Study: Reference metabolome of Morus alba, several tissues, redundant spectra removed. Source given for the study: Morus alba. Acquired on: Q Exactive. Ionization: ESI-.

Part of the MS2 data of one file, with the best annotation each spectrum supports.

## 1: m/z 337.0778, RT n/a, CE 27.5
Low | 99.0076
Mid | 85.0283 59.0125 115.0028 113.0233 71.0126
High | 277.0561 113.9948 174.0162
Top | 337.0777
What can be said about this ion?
[M-H]-, C12H18O11, O=C1OC(C(O)CO)C(O)=C1OC1OC(CO)C(O)C(O)C1O, ascorbyl glucoside [level 2] A positional isomer or stereoisomer could give the same spectrum.
Fragment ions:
  337.0777 C12H17O11- (precursor)
  277.0561 C10H13O9- (loss of C2H4O2)

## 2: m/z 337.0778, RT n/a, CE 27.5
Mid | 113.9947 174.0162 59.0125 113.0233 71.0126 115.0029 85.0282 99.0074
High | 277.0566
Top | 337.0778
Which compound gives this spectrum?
C12H18O11, seen as [M-H]-. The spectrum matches ascorbyl glucoside, O=C1OC(C(O)CO)C(O)=C1OC1OC(CO)C(O)C(O)C1O (MSI level 2). Regioisomers cannot be ruled out by MS2.
Fragment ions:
  337.0778 C12H17O11- (precursor)
  277.0566 C10H13O9- (loss of C2H4O2)
  115.0029 C4H3O4-

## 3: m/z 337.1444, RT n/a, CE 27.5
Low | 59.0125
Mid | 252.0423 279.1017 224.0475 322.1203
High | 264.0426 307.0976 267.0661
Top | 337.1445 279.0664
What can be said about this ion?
Likely formula C21H22O4 ([M-H]-, ion C21H21O4-). (p = 0.98).
Fragment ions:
  337.1445 C21H21O4- (precursor)
  307.0976 C19H15O4- (loss of C2H6)
  279.0664 C17H11O4- (loss of C4H10)
  267.0661 C16H11O4- (loss of C5H10)
  252.0423 C15H8O4-•
  224.0475 C14H8O3-•

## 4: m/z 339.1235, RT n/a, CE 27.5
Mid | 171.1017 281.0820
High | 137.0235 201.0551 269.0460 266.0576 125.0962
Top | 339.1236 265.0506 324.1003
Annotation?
Likely formula C20H20O5 ([M-H]-, ion C20H19O5-). (p = 0.96).
Fragment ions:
  339.1236 C20H19O5- (precursor)
  324.1003 C19H16O5-•
  281.0820 C17H13O4- (loss of C3H6O)
  269.0460 C15H9O5- (loss of C5H10)
  265.0506 C16H9O4- (loss of C4H10O)
  201.0551 C12H9O3-

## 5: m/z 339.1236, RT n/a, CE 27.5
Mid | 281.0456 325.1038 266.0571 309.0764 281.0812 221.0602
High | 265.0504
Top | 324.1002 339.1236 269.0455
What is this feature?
Likely formula C20H20O5 ([M-H]-, ion C20H19O5-). (p = 0.98).
Fragment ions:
  339.1236 C20H19O5- (precursor)
  324.1002 C19H16O5-•
  309.0764 C18H13O5- (loss of C2H6)
  281.0456 C16H9O5- (loss of C4H10)
  269.0455 C15H9O5- (loss of C5H10)
  265.0504 C16H9O4- (loss of C4H10O)
  221.0602 C15H9O2-

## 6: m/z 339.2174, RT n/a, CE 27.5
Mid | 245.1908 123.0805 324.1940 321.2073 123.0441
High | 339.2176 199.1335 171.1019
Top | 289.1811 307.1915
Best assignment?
Likely formula C19H32O5 ([M-H]-, ion C19H31O5-). (p = 0.98).
Fragment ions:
  339.2176 C19H31O5- (precursor)
  324.1940 C18H28O5-•
  321.2073 C19H29O4- (loss of H2O)
  307.1915 C18H27O4- (loss of CH4O)
  289.1811 C18H25O3- (loss of CH6O2)
  245.1908 C17H25O- (loss of C2H6O4)
  199.1335 C11H19O3-

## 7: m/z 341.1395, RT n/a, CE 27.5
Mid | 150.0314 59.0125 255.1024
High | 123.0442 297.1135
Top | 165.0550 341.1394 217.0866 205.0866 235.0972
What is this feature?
Likely formula C20H22O5 ([M-H]-, ion C20H21O5-). (p = 0.97).
Fragment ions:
  341.1394 C20H21O5- (precursor)
  297.1135 C18H17O4- (loss of C2H4O)
  255.1024 C16H15O3- (loss of C4H6O2)
  235.0972 C13H15O4-
  217.0866 C13H13O3-
  205.0866 C12H13O3-
  165.0550 C9H9O3-

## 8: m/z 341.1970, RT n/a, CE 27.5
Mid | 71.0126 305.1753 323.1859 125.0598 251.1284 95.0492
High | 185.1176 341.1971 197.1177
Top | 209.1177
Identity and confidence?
Likely formula C18H30O6 ([M-H]-, ion C18H29O6-). (p = 0.98).
Fragment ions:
  341.1971 C18H29O6- (precursor)
  323.1859 C18H27O5- (loss of H2O)
  305.1753 C18H25O4- (loss of 2 H2O)
  251.1284 C14H19O4- (loss of C4H10O2)
  209.1177 C12H17O3-
  197.1177 C11H17O3-

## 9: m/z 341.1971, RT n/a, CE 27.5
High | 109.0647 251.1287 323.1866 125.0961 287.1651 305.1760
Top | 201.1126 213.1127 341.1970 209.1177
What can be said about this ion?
Likely formula C18H30O6 ([M-H]-, ion C18H29O6-). (p = 1.00).
Fragment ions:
  341.1970 C18H29O6- (precursor)
  323.1866 C18H27O5- (loss of H2O)
  305.1760 C18H25O4- (loss of 2 H2O)
  287.1651 C18H23O3- (loss of 3 H2O)
  251.1287 C14H19O4- (loss of C4H10O2)
  213.1127 C11H17O4-
  209.1177 C12H17O3-
  201.1126 C10H17O4-

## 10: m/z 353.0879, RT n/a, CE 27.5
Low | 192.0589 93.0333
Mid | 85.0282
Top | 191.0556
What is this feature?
[M-H]- of C16H18O9: Chlorogenic Acid, O=C(C=Cc1ccc(O)c(O)c1)OC1CC(O)(C(=O)O)CC(O)C1O. (p = 0.90).
Fragment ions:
  191.0556 C7H11O6- quinate
Chance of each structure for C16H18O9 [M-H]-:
  0.90 Chlorogenic Acid, O=C(C=Cc1ccc(O)c(O)c1)OC1CC(O)(C(=O)O)CC(O)C1O
  0.10 none of these

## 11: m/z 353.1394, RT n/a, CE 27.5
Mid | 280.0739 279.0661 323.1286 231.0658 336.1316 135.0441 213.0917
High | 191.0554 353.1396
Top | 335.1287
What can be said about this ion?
Likely formula C21H22O5 ([M-H]-, ion C21H21O5-). (p = 0.97).
Fragment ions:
  353.1396 C21H21O5- (precursor)
  335.1287 C21H19O4- (loss of H2O)
  323.1286 C20H19O4- (loss of CH2O)
  280.0739 C17H12O4-•
  279.0661 C17H11O4- (loss of C4H10O)
  231.0658 C13H11O4-
  213.0917 C14H13O2-

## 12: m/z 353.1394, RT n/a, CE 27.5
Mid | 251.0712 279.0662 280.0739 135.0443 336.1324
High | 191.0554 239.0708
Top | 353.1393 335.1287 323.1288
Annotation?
Likely formula C21H22O5 ([M-H]-, ion C21H21O5-). (p = 0.98).
Fragment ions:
  353.1393 C21H21O5- (precursor)
  335.1287 C21H19O4- (loss of H2O)
  323.1288 C20H19O4- (loss of CH2O)
  280.0739 C17H12O4-•
  279.0662 C17H11O4- (loss of C4H10O)
  251.0712 C16H11O3-
  239.0708 C15H11O3-

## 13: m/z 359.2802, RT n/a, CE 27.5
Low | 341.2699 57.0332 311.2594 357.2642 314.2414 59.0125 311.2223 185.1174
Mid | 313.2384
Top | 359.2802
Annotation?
Likely formula C20H40O5 ([M-H]-, ion C20H39O5-). (p = 0.99).
Fragment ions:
  359.2802 C20H39O5- (precursor)
  341.2699 C20H37O4- (loss of H2O)
  313.2384 C18H33O4- (loss of C2H6O)
  311.2594 C19H35O3- (loss of CH4O2)
  311.2223 C18H31O4- (loss of C2H8O)
Chance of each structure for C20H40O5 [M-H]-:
  0.10 ethyl 9,10,18-trihydroxyoctadecanoate, CCOC(=O)CCCCCCCC(O)C(O)CCCCCCCCO
  0.90 none of these

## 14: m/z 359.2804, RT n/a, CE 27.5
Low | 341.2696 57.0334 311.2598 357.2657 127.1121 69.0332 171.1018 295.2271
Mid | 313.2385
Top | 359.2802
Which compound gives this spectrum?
Likely formula C20H40O5 ([M-H]-, ion C20H39O5-). (p = 0.98).
Fragment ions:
  359.2802 C20H39O5- (precursor)
  341.2696 C20H37O4- (loss of H2O)
  313.2385 C18H33O4- (loss of C2H6O)
  311.2598 C19H35O3- (loss of CH4O2)
  127.1121 C8H15O-
Chance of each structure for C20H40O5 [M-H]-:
  0.10 ethyl 9,10,18-trihydroxyoctadecanoate, CCOC(=O)CCCCCCCC(O)C(O)CCCCCCCCO
  0.90 none of these

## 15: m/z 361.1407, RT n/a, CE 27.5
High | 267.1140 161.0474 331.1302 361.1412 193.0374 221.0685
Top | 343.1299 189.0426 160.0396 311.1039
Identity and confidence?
The ion is C18H21N2O6-. (p = 0.93).
Fragment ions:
  361.1412 C18H21N2O6- (precursor)
  343.1299 C18H19N2O5- (loss of H2O)
  331.1302 C17H19N2O5- (loss of CH2O)
  311.1039 C17H15N2O4- (loss of CH6O2)
  267.1140 C16H15N2O2- (loss of C2H6O4)
  193.0374 C9H7NO4-•
  189.0426 C10H7NO3-•

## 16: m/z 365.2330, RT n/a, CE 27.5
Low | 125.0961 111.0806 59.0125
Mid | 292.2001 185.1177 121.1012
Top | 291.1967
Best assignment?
The ion is C21H33O5-. (p = 1.00).
Fragment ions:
  291.1967 C18H27O3- (loss of C3H6O2)
  185.1177 C10H17O3-

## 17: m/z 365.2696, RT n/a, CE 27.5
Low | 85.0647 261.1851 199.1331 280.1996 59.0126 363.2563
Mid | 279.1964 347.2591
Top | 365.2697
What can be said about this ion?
The ion is C22H37O4-. (p = 1.00).
Fragment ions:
  365.2697 C22H37O4- (precursor)
  347.2591 C22H35O3- (loss of H2O)
  279.1964 C17H27O3- (loss of C5H10O)

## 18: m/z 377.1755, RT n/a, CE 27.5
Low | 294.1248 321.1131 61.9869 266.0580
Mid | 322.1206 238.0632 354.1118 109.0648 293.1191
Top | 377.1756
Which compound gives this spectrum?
The ion is C24H25O4-. (p = 0.99).
Fragment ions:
  377.1756 C24H25O4- (precursor)
  322.1206 C20H18O4-•
  321.1131 C20H17O4- (loss of C4H8)
  293.1191 C19H17O3- (loss of C5H8O)
  266.0580 C16H10O4-•
  238.0632 C15H10O3-•

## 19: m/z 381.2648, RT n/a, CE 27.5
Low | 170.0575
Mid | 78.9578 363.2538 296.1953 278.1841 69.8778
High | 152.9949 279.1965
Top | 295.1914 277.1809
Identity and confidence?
Likely formula C22H38O5 ([M-H]-, ion C22H37O5-). Class: Fatty Acyls. (p = 0.98).
Fragment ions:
  363.2538 C22H35O4- (loss of H2O)
  295.1914 C17H27O4- (loss of C5H10O)
  279.1965 C17H27O3-
  277.1809 C17H25O3-

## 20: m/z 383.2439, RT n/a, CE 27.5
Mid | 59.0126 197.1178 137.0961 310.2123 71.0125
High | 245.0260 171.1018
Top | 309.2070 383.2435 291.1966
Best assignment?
The ion is C21H35O6-. (p = 0.98).
Fragment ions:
  383.2435 C21H35O6- (precursor)
  309.2070 C18H29O4- (loss of C3H6O2)
  291.1966 C18H27O3- (loss of C3H8O3)
  197.1178 C11H17O3-

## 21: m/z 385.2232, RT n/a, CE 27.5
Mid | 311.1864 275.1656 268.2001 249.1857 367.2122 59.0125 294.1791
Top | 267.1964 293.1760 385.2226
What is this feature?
The ion is C20H33O7-. (p = 1.00).
Fragment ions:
  385.2226 C20H33O7- (precursor)
  367.2122 C20H31O6- (loss of H2O)
  311.1864 C17H27O5- (loss of C3H6O2)
  293.1760 C17H25O4- (loss of C3H8O3)
  275.1656 C17H23O3-
  267.1964 C16H27O3-
  249.1857 C16H25O2-

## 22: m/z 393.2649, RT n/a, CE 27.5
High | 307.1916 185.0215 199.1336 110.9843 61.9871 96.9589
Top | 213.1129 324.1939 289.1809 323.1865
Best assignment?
The ion is C23H37O5-. (p = 0.94).
Fragment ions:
  324.1939 C18H28O5-•
  323.1865 C18H27O5- (loss of C5H10)
  307.1916 C18H27O4- (loss of C5H10O)
  289.1809 C18H25O3-
  213.1129 C11H17O4-
  199.1336 C11H19O3-

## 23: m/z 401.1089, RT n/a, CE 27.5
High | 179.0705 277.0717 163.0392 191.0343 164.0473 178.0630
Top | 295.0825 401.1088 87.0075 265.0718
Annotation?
The ion is C17H21O11-. (p = 0.98).
Fragment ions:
  401.1088 C17H21O11- (precursor)
  295.0825 C14H15O7-
  277.0717 C14H13O6-
  265.0718 C13H13O6-
  178.0630 C10H10O3-•
  164.0473 C9H8O3-•

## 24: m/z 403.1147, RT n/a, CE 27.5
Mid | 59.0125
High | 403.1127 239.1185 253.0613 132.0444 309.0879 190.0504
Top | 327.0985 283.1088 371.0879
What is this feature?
Likely formula C19H20N2O8 ([M-H]-, ion C19H19N2O8-). (p = 0.92).
Fragment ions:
  403.1127 C19H19N2O8- (precursor)
  327.0985 C17H15N2O5- (loss of C2H4O3)
  309.0879 C17H13N2O4- (loss of C2H6O4)
  283.1088 C16H15N2O3-
  253.0613 C14H9N2O3-
  239.1185 C15H15N2O-
  190.0504 C10H8NO3-

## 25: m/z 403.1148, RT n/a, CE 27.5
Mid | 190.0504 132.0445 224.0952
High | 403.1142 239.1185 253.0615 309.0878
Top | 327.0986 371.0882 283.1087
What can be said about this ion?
Likely formula C19H20N2O8 ([M-H]-, ion C19H19N2O8-). (p = 0.92).
Fragment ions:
  403.1142 C19H19N2O8- (precursor)
  371.0882 C18H15N2O7- (loss of CH4O)
  327.0986 C17H15N2O5- (loss of C2H4O3)
  309.0878 C17H13N2O4- (loss of C2H6O4)
  283.1087 C16H15N2O3-
  253.0615 C14H9N2O3-
  239.1185 C15H15N2O-
  224.0952 C14H12N2O-•
  190.0504 C10H8NO3-

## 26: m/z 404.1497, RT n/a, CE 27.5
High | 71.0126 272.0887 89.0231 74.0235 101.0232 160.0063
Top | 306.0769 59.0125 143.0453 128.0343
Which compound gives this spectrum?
Likely formula C16H27N3O7S ([M-H]-, ion C16H26N3O7S-). (p = 0.95).
Fragment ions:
  306.0769 C10H16N3O6S- (loss of C6H10O)
  272.0887 C10H14N3O6-
Chance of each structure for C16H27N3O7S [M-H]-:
  0.20 CCCC(CC=O)SCC(NC(=O)CCC(N)C(=O)O)C(=O)NCC(=O)O
  0.80 none of these

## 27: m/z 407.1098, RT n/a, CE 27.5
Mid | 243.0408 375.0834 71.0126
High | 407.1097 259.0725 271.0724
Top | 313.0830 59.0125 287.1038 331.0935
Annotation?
Likely formula C18H20N2O9 ([M-H]-, ion C18H19N2O9-). (p = 0.93).
Fragment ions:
  407.1097 C18H19N2O9- (precursor)
  375.0834 C17H15N2O8- (loss of CH4O)
  331.0935 C16H15N2O6- (loss of C2H4O3)
  313.0830 C16H13N2O5- (loss of C2H6O4)
  287.1038 C15H15N2O4-
  271.0724 C14H11N2O4-
  259.0725 C13H11N2O4-
  243.0408 C12H7N2O4-

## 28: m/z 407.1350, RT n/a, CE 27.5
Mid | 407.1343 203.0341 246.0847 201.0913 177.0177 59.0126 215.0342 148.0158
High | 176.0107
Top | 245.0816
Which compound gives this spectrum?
Likely formula C20H24O9 ([M-H]-, ion C20H23O9-). (p = 0.96).
Fragment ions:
  407.1343 C20H23O9- (precursor)
  245.0816 C14H13O4-

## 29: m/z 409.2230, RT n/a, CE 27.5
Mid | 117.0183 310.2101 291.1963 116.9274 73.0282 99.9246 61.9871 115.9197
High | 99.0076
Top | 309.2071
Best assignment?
The ion is C22H33O7-. (p = 0.99).
Fragment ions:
  309.2071 C18H29O4-
  291.1963 C18H27O3-

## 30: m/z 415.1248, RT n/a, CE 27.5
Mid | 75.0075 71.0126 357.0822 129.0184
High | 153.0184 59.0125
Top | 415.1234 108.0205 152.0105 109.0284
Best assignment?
Formula C20H21FN4O3S ([M-H]-), rings plus double bonds: 12. No structure assigned.
Fragment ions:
  415.1234 C20H20FN4O3S- (precursor)
  357.0822 C17H14FN4O2S- (loss of C3H6O)
  153.0184 C8H6FS-
  129.0184 C6H6FS-
  109.0284 C4H3N3O-•
  108.0205 C4H2N3O-

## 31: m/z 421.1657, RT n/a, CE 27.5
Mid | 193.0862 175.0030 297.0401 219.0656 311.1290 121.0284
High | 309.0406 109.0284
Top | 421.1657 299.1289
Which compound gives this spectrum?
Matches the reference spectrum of Mulberrin. Formula C25H26O6, ion [M-H]-, structure CC(C)=CCc1c(-c2ccc(O)cc2O)oc2c(CC=C(C)C)c(O)cc(O)c2c1=O.
Fragment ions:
  421.1657 C25H25O6- (precursor)
  311.1290 C19H19O4- from *c1oc2c(CC=C(C)C)c(O)cc(O)c2c(=O)c1CC=C(C)C
  309.0406 C17H9O6-
  299.1289 C18H19O4-
  297.0401 C16H9O6-

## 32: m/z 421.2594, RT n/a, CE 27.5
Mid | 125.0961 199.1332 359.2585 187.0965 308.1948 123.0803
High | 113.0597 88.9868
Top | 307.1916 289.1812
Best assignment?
The ion is C24H37O6-. (p = 0.97).
Fragment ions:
  307.1916 C18H27O4-
  289.1812 C18H25O3-

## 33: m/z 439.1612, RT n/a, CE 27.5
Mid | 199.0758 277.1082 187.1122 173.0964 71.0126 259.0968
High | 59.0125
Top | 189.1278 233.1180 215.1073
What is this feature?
Likely formula C21H28O10 ([M-H]-, ion C21H27O10-). (p = 0.99).
Fragment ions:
  277.1082 C15H17O5-
  233.1180 C14H17O3-
  215.1073 C14H15O2-
  199.0758 C13H11O2-
  189.1278 C13H17O-
  187.1122 C13H15O-

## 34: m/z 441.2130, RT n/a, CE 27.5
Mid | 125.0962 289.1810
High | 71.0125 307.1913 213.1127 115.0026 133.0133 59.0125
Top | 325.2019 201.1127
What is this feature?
Likely formula C22H34O9 ([M-H]-, ion C22H33O9-). (p = 0.98).
Fragment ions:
  325.2019 C18H29O5-
  307.1913 C18H27O4-
  289.1810 C18H25O3-
  213.1127 C11H17O4-
  201.1127 C10H17O4-

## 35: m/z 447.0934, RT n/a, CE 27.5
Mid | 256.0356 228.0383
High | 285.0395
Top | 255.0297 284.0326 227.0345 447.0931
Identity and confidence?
Putatively Kaempferol-3-O-glucoside (C21H20O11, [M-H]-): O=c1c(OC2OC(CO)C(O)C(O)C2O)c(-c2ccc(O)cc2)oc2cc(O)cc(O)c12 A positional isomer or stereoisomer could give the same spectrum.
Fragment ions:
  447.0931 C21H19O11- (precursor)
  284.0326 C15H8O6-•
  227.0345 C13H7O4-

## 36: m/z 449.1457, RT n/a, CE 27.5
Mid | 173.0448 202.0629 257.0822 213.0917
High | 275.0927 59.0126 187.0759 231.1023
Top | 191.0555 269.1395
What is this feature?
Likely formula C22H26O10 ([M-H]-, ion C22H25O10-). (p = 0.96).
Fragment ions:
  275.0927 C15H15O5-
  269.1395 C14H21O5-
  257.0822 C15H13O4-
  231.1023 C14H15O3-
  213.0917 C14H13O2-
  202.0629 C12H10O3-•
  191.0555 C7H11O6-
  187.0759 C12H11O2-
  173.0448 C7H9O5-

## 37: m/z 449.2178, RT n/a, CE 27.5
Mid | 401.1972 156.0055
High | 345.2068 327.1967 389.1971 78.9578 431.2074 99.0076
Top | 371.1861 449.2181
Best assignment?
The ion is C24H33O8-. (p = 0.99).
Fragment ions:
  449.2181 C24H33O8- (precursor)
  431.2074 C24H31O7- (loss of H2O)
  401.1972 C23H29O6- (loss of CH4O2)
  389.1971 C22H29O6- (loss of C2H4O2)
  371.1861 C22H27O5- (loss of C2H6O3)
  345.2068 C21H29O4-
  327.1967 C21H27O3-

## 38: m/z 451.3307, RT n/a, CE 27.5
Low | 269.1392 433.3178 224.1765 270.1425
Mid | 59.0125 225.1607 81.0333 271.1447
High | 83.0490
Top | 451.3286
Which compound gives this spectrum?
The ion is C24H43N4O4-. (p = 0.98).
Fragment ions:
  451.3286 C24H43N4O4- (precursor)
  433.3178 C24H41N4O3- (loss of H2O)
  269.1392 C12H19N3O4-•
  225.1607 C12H21N2O2-
  224.1765 C12H22N3O-
  81.0333 C3H3N3-•
